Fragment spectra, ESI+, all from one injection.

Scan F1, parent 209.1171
79.0560 : 18.8%
91.0541 : 45.7% C7H7+ (loss of C5H10O3)
93.0712 : 44.5%
95.0487 : 8.6% C6H7O+ (loss of C6H10O2)
95.0855 : 10.6% C7H11+ (loss of C5H6O3)
105.0704 : 39.3% C8H9+ (loss of C4H8O3)
107.0495 : 39.6% C7H7O+ (loss of C5H10O2)
107.0852 : 36.5% C8H11+ (loss of C4H6O3)
116.0617 : 12.9% C9H8+•
117.0711 : 11.4%
119.0841 : 20.0%
121.0636 : 24.5%
121.1009 : 13.5% C9H13+ (loss of C3H4O3)
123.0788 : 7.1%
128.0591 : 6.9%
129.0701 : 24.1% C10H9+ (loss of C2H8O3)
130.0784 : 11.6% C10H10+•
131.0853 : 96.5% C10H11+ (loss of C2H6O3)
135.0826 : 8.7%
145.1012 : 43.3% C11H13+ (loss of CH2O2 + H2O)
147.0795 : 9.8% C10H11O+ (loss of C2H6O2)
149.0591 : 7.6% C9H9O2+ (loss of C3H8O)
149.0955 : 100.0% C10H13O+ (loss of C2H4O2)
150.1002 : 12.3%
163.1115 : 20.2% C11H15O+ (loss of CH2O2)
165.0908 : 12.5% C10H13O2+ (loss of C2H4O)
173.0972 : 7.8%
191.1077 : 15.8%
Call: Composition C12H17O3+; not identified further. Eluted at 3.2 min.

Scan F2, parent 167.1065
77.0399 : 5.6%
79.0547 : 37.7% C6H7+ (loss of C4H8O2)
95.0498 : 7.4% C6H7O+ (loss of C4H8O)
105.0445 : 18.8%
105.0709 : 4.3%
107.0492 : 100.0% C7H7O+ (loss of C3H8O)
108.0535 : 16.3%
117.0717 : 5.0%
123.0438 : 24.3% C7H7O2+ (loss of C3H8)
124.0481 : 4.1%
125.0598 : 28.9% C7H9O2+ (loss of C3H6)
126.0658 : 4.2%
Call: Ion C10H15O2+, likely [M+H]+ of C10H14O2; structure open. Eluted at 5.4 min.
Candidates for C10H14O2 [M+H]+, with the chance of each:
4-(3-hydroxybutyl)phenol, CC(O)CCc1ccc(O)cc1, p=0.23
something else, p=0.77

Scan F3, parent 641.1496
177.0543 : 12.5% C10H9O3+
303.0500 : 100.0% C15H11O7+
304.0532 : 17.5%
Call: Composition C31H29O15+; not identified further. Likely class: Flavonoids. Eluted at 4.2 min.

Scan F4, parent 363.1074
197.0074 : 21.3% C8H5O6+ (loss of C10H14O2)
212.0318 : 33.2% C9H8O6+•
213.0370 : 3.1%
215.0178 : 3.5%
227.0551 : 100.0% C10H11O6+ (loss of C8H8O2)
228.0591 : 8.7%
230.0408 : 6.3%
328.0569 : 13.1%
329.0634 : 4.2%
331.0446 : 18.1%
332.0500 : 3.7%
346.0668 : 9.3%
361.0919 : 16.2%
Call: Ion C18H19O8+, likely [M+H]+ of C18H18O8; structure open. Eluted at 5.1 min.
Candidates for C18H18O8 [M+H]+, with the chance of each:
COc1c(O)c2c(c(OC)c1OC)OC(c1ccc(O)c(O)c1)CC2=O, p=0.16
COc1c(O)c2c(c(OC)c1OC)OC(c1c(O)cccc1O)CC2=O, p=0.13
COc1c(O)c2c(c(OC)c1OC)OC(c1cc(O)ccc1O)CC2=O, p=0.07
3,3,5-trihydroxy-6,7,8-trimethoxy-2-phenyl-2H-chromen-4-one, COc1c(O)c2c(c(OC)c1OC)OC(c1ccccc1)C(O)(O)C2=O, p=0.05
something else, p=0.59

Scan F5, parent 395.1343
117.0700 : 14.8% C9H9+
129.0169 : 13.9%
129.0703 : 21.3% C10H9+
145.0655 : 23.7% C10H9O+
148.0511 : 18.2% C9H8O2+•
157.0622 : 27.3%
158.0703 : 14.8%
161.0590 : 13.8% C10H9O2+
167.0867 : 14.1%
169.0655 : 15.7% C12H9O+
171.0829 : 14.8%
174.0672 : 22.9% C11H10O2+•
175.0753 : 72.1% C11H11O2+
177.0921 : 44.1%
187.0750 : 94.1% C12H11O2+
188.0815 : 17.5%
189.0399 : 16.0% C7H9O6+
189.0918 : 86.3% C12H13O2+
195.0791 : 28.1%
201.0914 : 100.0% C13H13O2+ (loss of C6H10O7)
202.0942 : 19.5%
213.0897 : 19.0%
217.0859 : 13.3% C13H13O3+ (loss of C6H10O6)
227.1045 : 28.3%
229.0853 : 13.5% C14H13O3+ (loss of C5H10O6)
231.0999 : 14.9%
255.1025 : 22.0%
273.1116 : 21.0% C16H17O4+ (loss of C3H6O5)
Call: Ion C19H23O9+, likely [M+H]+ of C19H22O9; structure open. Eluted at 4.5 min.

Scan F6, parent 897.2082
287.0553 : 100.0% C15H11O6+
288.0578 : 21.0%
437.1429 : 5.8% C21H25O10+
449.1085 : 27.5% C21H21O11+
450.1128 : 9.2%
Call: Composition C42H41O22+; not identified further. Likely class: Flavonoids. Eluted at 3.8 min.
Candidates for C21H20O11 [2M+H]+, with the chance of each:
Luteolin-7-glucoside, O=c1cc(-c2ccc(O)c(O)c2)oc2cc(OC3OC(CO)C(O)C(O)C3O)cc(O)c12, p=0.30
Luteolin-4'-O-glucoside, O=c1cc(-c2ccc(OC3OC(CO)C(O)C(O)C3O)c(O)c2)oc2cc(O)cc(O)c12, p=0.06
kaempferol-7-O-hexoside, O=c1c(O)c(-c2ccc(O)cc2)oc2cc(OC3OC(CO)C(O)C(O)C3O)cc(O)c12, p=0.04
Plantaginin, O=c1cc(-c2ccc(O)cc2)oc2cc(OC3OC(CO)C(O)C(O)C3O)c(O)c(O)c12, p=0.04
something else, p=0.56

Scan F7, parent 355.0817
121.0287 : 12.5% C7H5O2+
123.0421 : 6.5%
133.0279 : 48.3% C8H5O2+
134.0342 : 7.1%
145.0293 : 7.7% C9H5O2+
147.0421 : 8.8%
150.0300 : 15.5% C8H6O3+•
161.0236 : 30.6% C9H5O3+ (loss of C10H10O4)
162.0310 : 48.1% C9H6O3+•
163.0392 : 83.6% C9H7O3+ (loss of C10H8O4)
164.0428 : 8.5%
165.0710 : 9.7%
173.0251 : 15.5%
177.0552 : 6.7% C10H9O3+ (loss of C9H6O4)
193.0638 : 9.3% C14H9O+ (loss of C5H6O6)
197.0596 : 7.5% C13H9O2+ (loss of C6H6O5)
211.0749 : 8.9% C14H11O2+ (loss of C5H4O5)
221.0588 : 50.6% C15H9O2+ (loss of C4H6O5)
222.0646 : 6.7%
225.0536 : 21.2% C14H9O3+ (loss of C5H6O4)
239.0688 : 18.4%
249.0534 : 33.3%
250.0560 : 7.4%
267.0667 : 23.3%
277.0490 : 9.6% C17H9O4+ (loss of C2H6O3)
295.0607 : 100.0% C17H11O5+ (loss of C2H4O2)
296.0627 : 16.5%
323.0561 : 34.1%
Call: Ion C19H15O7+, likely [M+H]+ of C19H14O7; structure open. Eluted at 4.8 min.

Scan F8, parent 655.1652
175.0393 : 6.1% C10H7O3+
207.0648 : 28.0% C11H11O4+
208.0680 : 3.5%
287.0550 : 100.0% C15H11O6+
288.0583 : 12.5%
289.0660 : 3.4%
Call: Composition C32H31O15+; not identified further. Eluted at 4.4 min.

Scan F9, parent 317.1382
121.0656 : 11.9% C8H9O+ (loss of C10H12O4)
129.0707 : 18.3% C10H9+ (loss of C8H12O5)
137.0597 : 100.0% C8H9O2+ (loss of C10H12O3)
147.0436 : 22.8% C9H7O2+ (loss of C9H14O3)
149.0595 : 20.2% C9H9O2+ (loss of C9H12O3)
150.0667 : 10.1% C9H10O2+•
151.0754 : 29.0% C9H11O2+ (loss of C9H10O3)
157.0663 : 14.1%
161.0596 : 9.6% C10H9O2+ (loss of C8H12O3)
165.0684 : 15.5%
175.0754 : 19.8% C11H11O2+ (loss of C7H10O3)
193.0656 : 13.7%
193.0990 : 10.3%
195.0799 : 12.2% C14H11O+ (loss of C4H10O4)
197.0590 : 11.5% C13H9O2+ (loss of C5H12O3)
210.0671 : 17.5% C14H10O2+•
211.0756 : 27.5% C14H11O2+ (loss of C4H10O3)
221.0591 : 20.4% C15H9O2+ (loss of C3H12O3)
221.0952 : 14.3% C16H13O+ (loss of C2H8O4)
223.0765 : 10.8%
225.0911 : 19.0% C15H13O2+ (loss of C3H8O3)
238.0635 : 10.1%
239.0695 : 28.3% C15H11O3+ (loss of C3H10O2)
241.0857 : 10.8% C15H13O3+ (loss of C3H8O2)
253.0857 : 27.9% C16H13O3+ (loss of C2H8O2)
253.1228 : 19.1% C17H17O2+ (loss of CH2O2 + H2O)
258.0898 : 13.0%
271.0961 : 33.1% C16H15O4+ (loss of C2H6O)
Call: Ion C18H21O5+, likely [M+H]+ of C18H20O5; structure open. Eluted at 3.5 min.

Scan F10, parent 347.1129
136.0153 : 6.7%
145.0281 : 8.7% C9H5O2+
164.0098 : 5.7%
177.0543 : 11.4% C10H9O3+ (loss of C8H10O4)
182.0211 : 24.5% C8H6O5+•
183.0262 : 3.1%
197.0445 : 100.0% C9H9O5+ (loss of C9H10O2)
198.0478 : 9.4%
200.0311 : 3.4%
347.1123 : 8.0% C18H19O7+ (precursor)
Call: Ion C18H19O7+, likely [M+H]+ of C18H18O7; structure open. Likely class: Flavonoids. Eluted at 5.4 min.
Candidates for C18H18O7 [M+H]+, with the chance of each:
COc1cc(C2CC(=O)c3c(cc(OC)c(OC)c3O)O2)ccc1O (in silico), p=0.13
3',5-Dihydroxy-4',6,7-trimethoxyflavanone, COc1ccc(C2CC(=O)c3c(cc(OC)c(OC)c3O)O2)cc1O, p=0.07
Agestricin D, COc1cc(C2CC(=O)c3c(cc(OC)c(O)c3OC)O2)ccc1O, p=0.05
something else, p=0.75

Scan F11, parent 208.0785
148.0202 : 3.8%
159.0668 : 3.5%
160.0779 : 5.7%
164.0541 : 4.9%
166.0320 : 30.1% C8H8NOS+ (loss of C3H6)
174.0894 : 3.5%
175.1027 : 2.8%
177.0218 : 3.8%
178.0325 : 54.0% C9H8NOS+ (loss of C2H6)
179.0341 : 6.3%
180.0123 : 11.6%
192.0474 : 85.3% C10H10NOS+ (loss of CH4)
193.0550 : 67.8% C10H11NOS+•
194.0609 : 5.6%
206.0630 : 9.5%
208.0792 : 100.0% C11H14NOS+ (precursor)
Call: Ion C11H14NOS+, likely [M+H]+ of C11H13NOS; structure open. Eluted at 5.4 min.

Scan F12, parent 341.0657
121.0267 : 12.4%
123.0446 : 21.7% C7H7O2+
133.0285 : 72.7% C8H5O2+
134.0347 : 17.1%
135.0433 : 32.7% C8H7O2+
136.0519 : 35.4% C8H8O2+•
137.0243 : 14.5%
145.0284 : 18.5% C9H5O2+ (loss of C9H8O5)
147.0435 : 11.0% C9H7O2+ (loss of C9H6O5)
150.0311 : 12.7% C8H6O3+•
159.0450 : 14.8%
161.0218 : 28.1%
162.0306 : 51.5% C9H6O3+•
163.0388 : 100.0% C9H7O3+ (loss of C9H6O4)
165.0696 : 19.2% C13H9+ (loss of C5H4O7)
173.0229 : 13.4%
177.0552 : 11.5% C10H9O3+ (loss of C8H4O4)
187.0384 : 26.7% C11H7O3+ (loss of C7H6O4)
193.0645 : 14.9% C14H9O+ (loss of C4H4O6)
221.0595 : 42.0% C15H9O2+ (loss of C3H4O5)
225.0545 : 27.5% C14H9O3+ (loss of C4H4O4)
239.0696 : 14.2% C15H11O3+ (loss of C3H2O4)
249.0544 : 39.1% C16H9O3+ (loss of C2H4O4)
267.0641 : 21.4% C16H11O4+ (loss of C2H2O3)
277.0495 : 11.5% C17H9O4+ (loss of CH2O2 + H2O)
295.0602 : 88.2% C17H11O5+ (loss of CH2O2)
296.0652 : 12.5%
323.0571 : 26.5%
Call: Ion C18H13O7+, likely [M+H]+ of C18H12O7; structure open. Eluted at 4.3 min.
Candidates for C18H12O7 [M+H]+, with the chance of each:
O=C1OC(=Cc2ccc(O)c(O)c2)C(O)=C(c2ccc(O)cc2)C1=O, p=0.41
O=C(O)C=Cc1ccc2c(c1)OC(=Cc1ccc(O)c(O)c1)C(=O)O2 (in silico), p=0.03
something else, p=0.56

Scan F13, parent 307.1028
69.0347 : 4.6%
81.0339 : 10.9% C5H5O+
85.0285 : 23.1% C4H5O2+
97.0282 : 15.7% C5H5O2+
99.0437 : 57.5% C5H7O2+
103.0392 : 41.1% C4H7O3+
109.0289 : 12.9% C6H5O2+ (loss of C6H14O7)
127.0394 : 100.0% C6H7O3+ (loss of C6H12O6)
128.0414 : 6.1%
145.0495 : 21.1% C6H9O4+ (loss of C6H10O5)
166.0995 : 3.6%
187.0612 : 3.7%
Call: Composition C12H19O9+; not identified further. Eluted at 4.0 min.
Candidates, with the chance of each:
CC(O)(CC(=O)O)CC(=O)OCC1OC(O)C(O)C(O)C1O as [M+H-H2O]+, p=0.30
OCC1=CC(O)C(O)C(OC2C(CO)OC(O)C(O)C2O)O1 as [M+H-H2O]+, p=0.04
CC(=O)OCC1OC(OC2COC(=O)C2)C(O)C(O)C1O as [M+H]+ (in silico), p=0.04
something else, p=0.62

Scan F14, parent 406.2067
85.0298 : 12.9%
85.0646 : 12.0% C5H9O+
107.0847 : 8.2% C8H11+
121.1018 : 10.8% C9H13+
127.0393 : 7.8% C6H7O3+
131.0846 : 37.5% C10H11+
137.0946 : 10.3%
145.1001 : 25.1% C11H13+
149.0961 : 67.7% C10H13O+
153.0505 : 7.5%
163.1115 : 32.4% C11H15O+
165.0920 : 15.0%
167.1058 : 37.6% C10H15O2+
184.0577 : 11.9%
191.1065 : 67.7% C12H15O2+
192.1090 : 7.3%
193.0643 : 13.4% C14H9O+
205.0551 : 11.7%
209.1173 : 100.0% C12H17O3+ (loss of C6H15NO6)
214.0670 : 19.3%
223.0635 : 36.4% C14H9NO2+•
227.1273 : 33.9% C12H19O4+ (loss of C6H13NO5)
241.0734 : 12.3%
247.0633 : 9.6%
265.0771 : 23.0%
283.0876 : 11.1%
367.1074 : 86.0%
368.1109 : 11.8%
Call: Composition C18H32NO9+; not identified further. Eluted at 3.2 min.

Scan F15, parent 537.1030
133.0276 : 11.1% C8H5O2+
135.0443 : 9.1% C8H7O2+
136.0504 : 9.5%
137.0581 : 5.5%
139.0384 : 14.7% C7H7O3+
145.0277 : 7.3% C9H5O2+
147.0441 : 8.4% C9H7O2+
161.0233 : 20.9% C9H5O3+
162.0299 : 5.1%
163.0390 : 59.1% C9H7O3+
164.0415 : 6.3%
165.0171 : 9.2% C8H5O4+
177.0166 : 8.2%
178.0270 : 4.6%
179.0330 : 28.2% C9H7O4+
180.0364 : 5.5%
181.0489 : 13.8% C9H9O4+
187.0365 : 6.0%
267.0646 : 4.5% C16H11O4+
279.0635 : 4.3%
287.0456 : 5.5%
295.0589 : 14.5% C17H11O5+
297.0768 : 24.5%
323.0541 : 100.0% C18H11O6+
324.0558 : 18.6%
339.0482 : 25.3%
341.0670 : 35.0%
342.0704 : 4.4%
Call: Ion C27H21O12+, likely [M+H]+ of C27H20O12; structure open. Eluted at 4.6 min.
Candidates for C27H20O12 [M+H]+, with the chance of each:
Sagecoumarin, O=C(C=Cc1ccc(Oc2cc3cc(O)c(O)cc3oc2=O)c(O)c1)OC(Cc1ccc(O)c(O)c1)C(=O)O, p=0.23
something else, p=0.77

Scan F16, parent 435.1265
186.0649 : 6.7%
201.0065 : 4.0%
219.0177 : 5.5%
227.0508 : 5.8%
237.0282 : 5.4%
271.0420 : 8.5% C9H12NaO8+ (loss of C10H12O2)
349.1251 : 20.7% C16H22NaO7+ (loss of C3H2O3)
350.1305 : 3.7%
373.1220 : 3.5%
391.1367 : 96.0% C18H24NaO8+ (loss of CO2)
392.1407 : 20.5%
393.1423 : 3.5%
435.1262 : 100.0% C19H24NaO10+ (precursor)
Call: Ion C19H24NaO10+, likely [M+Na]+ of C19H24O10; structure open. Eluted at 4.5 min.
Candidates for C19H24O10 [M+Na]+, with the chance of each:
C=CCc1ccc(OC2OC(COC(=O)CC(=O)O)C(O)C(O)C2O)c(OC)c1, p=0.34
something else, p=0.66

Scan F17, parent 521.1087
111.0455 : 3.8%
133.0273 : 4.5%
135.0453 : 4.6%
139.0391 : 15.6% C7H7O3+
149.0254 : 5.3%
161.0243 : 9.4%
162.0323 : 11.6%
163.0382 : 22.8% C9H7O3+
173.0237 : 4.6%
177.0143 : 3.1%
177.0552 : 3.8%
181.0486 : 9.5% C9H9O4+
225.0514 : 3.6%
249.0529 : 6.0%
253.0486 : 5.2% C15H9O4+
267.0633 : 7.4%
277.0551 : 3.9%
287.0520 : 4.5%
295.0589 : 25.7% C17H11O5+
296.0627 : 4.9%
323.0547 : 100.0% C18H11O6+ (loss of C9H10O5)
324.0574 : 22.2%
325.0580 : 3.6%
341.0680 : 3.8%
Call: Ion C27H21O11+, likely [M+H]+ of C27H20O11; structure open. Eluted at 4.5 min.

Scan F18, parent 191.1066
79.0533 : 10.4% C6H7+ (loss of C6H8O2)
91.0547 : 63.6% C7H7+ (loss of C5H8O2)
103.0540 : 13.1% C8H7+ (loss of C4H8O2)
105.0693 : 34.7% C8H9+ (loss of C4H6O2)
107.0477 : 11.8%
107.0854 : 10.6% C8H11+ (loss of C4H4O2)
115.0553 : 36.0%
116.0625 : 30.6% C9H8+•
117.0696 : 20.0% C9H9+ (loss of C3H6O2)
118.0717 : 5.6%
119.0841 : 7.5%
121.0638 : 6.1% C8H9O+ (loss of C4H6O)
128.0605 : 13.4%
129.0701 : 32.3% C10H9+ (loss of C2H6O2)
130.0740 : 17.5%
131.0602 : 7.1%
131.0847 : 100.0% C10H11+ (loss of C2H4O2)
132.0892 : 9.7%
135.0432 : 7.2% C8H7O2+ (loss of C4H8)
143.0827 : 11.8%
145.1000 : 22.5%
146.1070 : 6.6%
147.0804 : 16.3% C10H11O+ (loss of C2H4O)
149.1001 : 5.9%
153.0684 : 7.1%
163.0758 : 8.4% C10H11O2+ (loss of C2H4)
173.0968 : 21.5% C12H13O+ (loss of H2O)
191.1049 : 9.9% C12H15O2+ (precursor)
Call: Composition C12H15O2+; not identified further. Eluted at 3.3 min.

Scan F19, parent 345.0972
136.0151 : 3.7%
148.0515 : 8.3%
149.0587 : 4.6% C9H9O2+ (loss of C9H8O5)
256.0731 : 7.1%
269.0446 : 7.6% C15H9O5+ (loss of C3H8O2)
284.0679 : 95.5% C16H12O5+•
285.0711 : 15.1%
287.0543 : 5.8% C15H11O6+ (loss of C3H6O)
297.0396 : 5.5% C16H9O6+ (loss of C2H8O)
301.0701 : 4.0% C16H13O6+ (loss of C2H4O)
302.0773 : 3.2%
312.0628 : 83.2% C17H12O6+•
313.0664 : 13.7%
315.0494 : 11.3% C16H11O7+ (loss of C2H6)
329.0657 : 8.1% C17H13O7+ (loss of CH4)
330.0737 : 69.7% C17H14O7+•
331.0771 : 11.6%
345.0971 : 100.0% C18H17O7+ (precursor)
Call: Ion C18H17O7+, likely [M+H]+ of C18H16O7; structure open. Eluted at 5.5 min.
Candidates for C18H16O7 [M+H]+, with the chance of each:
Cirsilineol, COc1cc(-c2cc(=O)c3c(O)c(OC)c(OC)cc3o2)ccc1O, p=0.50
Eupatorin, COc1ccc(-c2cc(=O)c3c(O)c(OC)c(OC)cc3o2)cc1O, p=0.31
something else, p=0.19

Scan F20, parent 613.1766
121.0279 : 100.0% C7H5O2+
163.0376 : 37.2%
217.0487 : 18.8% C12H9O4+
247.0574 : 17.5%
259.0598 : 22.7% C14H11O5+
261.0389 : 44.5% C13H9O6+
273.0397 : 26.9% C14H9O6+
285.0391 : 26.1% C15H9O6+
291.0480 : 26.3%
303.0499 : 24.9% C15H11O7+
321.0607 : 33.4% C15H13O8+
325.0690 : 19.6%
327.0486 : 25.0% C17H11O7+
337.0716 : 17.0% C19H13O6+
339.0715 : 68.3% C15H15O9+
345.0607 : 19.2% C17H13O8+
355.0816 : 18.0% C19H15O7+
363.0731 : 29.2%
379.0837 : 19.0%
393.0813 : 30.4% C18H17O10+
405.0856 : 28.5%
409.0942 : 22.6%
423.0918 : 42.5% C19H19O11+ (loss of C8H14O5)
439.1016 : 18.9%
441.1014 : 29.9% C19H21O12+ (loss of C8H12O4)
445.1049 : 15.5%
457.1125 : 28.3%
475.1215 : 17.8% C23H23O11+ (loss of C4H10O5)
Call: Ion C27H33O16+, likely [M+H]+ of C27H32O16; structure open. Eluted at 2.8 min.
Candidates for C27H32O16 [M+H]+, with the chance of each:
O=C(CC(=O)c1c(O)c(C2OC(CO)C(O)C(O)C2O)c(O)c(C2OC(CO)C(O)C(O)C2O)c1O)c1ccc(O)cc1, p=0.48
O=C1CC(O)(c2ccc(O)cc2)Oc2c1c(O)c(C1OC(CO)C(O)C(O)C1O)c(O)c2C1OC(CO)C(O)C(O)C1O, p=0.11
something else, p=0.41

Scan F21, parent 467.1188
123.0436 : 22.9% C7H7O2+
149.0230 : 43.9% C8H5O3+
150.0276 : 5.3%
151.0387 : 4.0% C8H7O3+
153.0179 : 80.5% C7H5O4+
154.0225 : 6.4%
161.0230 : 4.4% C9H5O3+
167.0337 : 12.5% C8H7O4+
179.0334 : 6.3% C9H7O4+
195.0283 : 24.2% C9H7O5+
196.0334 : 3.1%
213.0553 : 3.7%
231.0649 : 63.1% C13H11O4+
232.0695 : 8.7%
241.0486 : 6.8% C14H9O4+
259.0600 : 100.0% C14H11O5+
260.0629 : 20.6%
287.0553 : 31.1% C15H11O6+ (loss of C6H12O6)
288.0589 : 4.7%
305.0655 : 39.1% C15H13O7+ (loss of C6H10O5)
306.0704 : 6.5%
Call: Taxifolin 7-glucoside, O=C1c2c(O)cc(OC3OC(CO)C(O)C(O)C3O)cc2OC(c2ccc(O)c(O)c2)C1O or a close isomer (C21H22O12, [M+H]+). Likely class: Flavonoids. Eluted at 1.9 min.
Candidates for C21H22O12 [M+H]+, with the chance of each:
Taxifolin 7-glucoside, O=C1c2c(O)cc(OC3OC(CO)C(O)C(O)C3O)cc2OC(c2ccc(O)c(O)c2)C1O, p=0.08
Taxifolin-3-glucoside, O=C1c2c(O)cc(O)cc2OC(c2ccc(O)c(O)c2)C1OC1OC(CO)C(O)C(O)C1O, p=0.05
O=C1c2c(O)cc(O)cc2OC(c2ccc(O)c(OC3OC(CO)C(O)C(O)C3O)c2)C1O, p=0.04
something else, p=0.83

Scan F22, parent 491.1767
117.0326 : 4.0%
121.0635 : 7.5%
145.0280 : 19.1% C9H5O2+
147.0492 : 4.4%
177.0545 : 100.0% C10H9O3+
178.0574 : 12.3%
321.0958 : 3.8%
339.1063 : 7.2% C16H19O8+ (loss of C5H12O5)
Call: Ion C21H31O13+, likely [M+H]+ of C21H30O13; structure open. Likely class: Fatty Acyls. Eluted at 3.2 min.
Candidates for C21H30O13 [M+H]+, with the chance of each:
COc1cc(C=CC(=O)OCC2OC(OCC(O)C(O)C(O)CO)C(O)C(O)C2O)ccc1O (in silico), p=0.20
something else, p=0.80

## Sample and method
Source given for the study: food metagenome
Mass spectrometer: maXis
Sample: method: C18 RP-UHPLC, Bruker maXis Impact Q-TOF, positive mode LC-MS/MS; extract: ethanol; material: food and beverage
Title: Global Foodomics dataset 3500
Tags: food
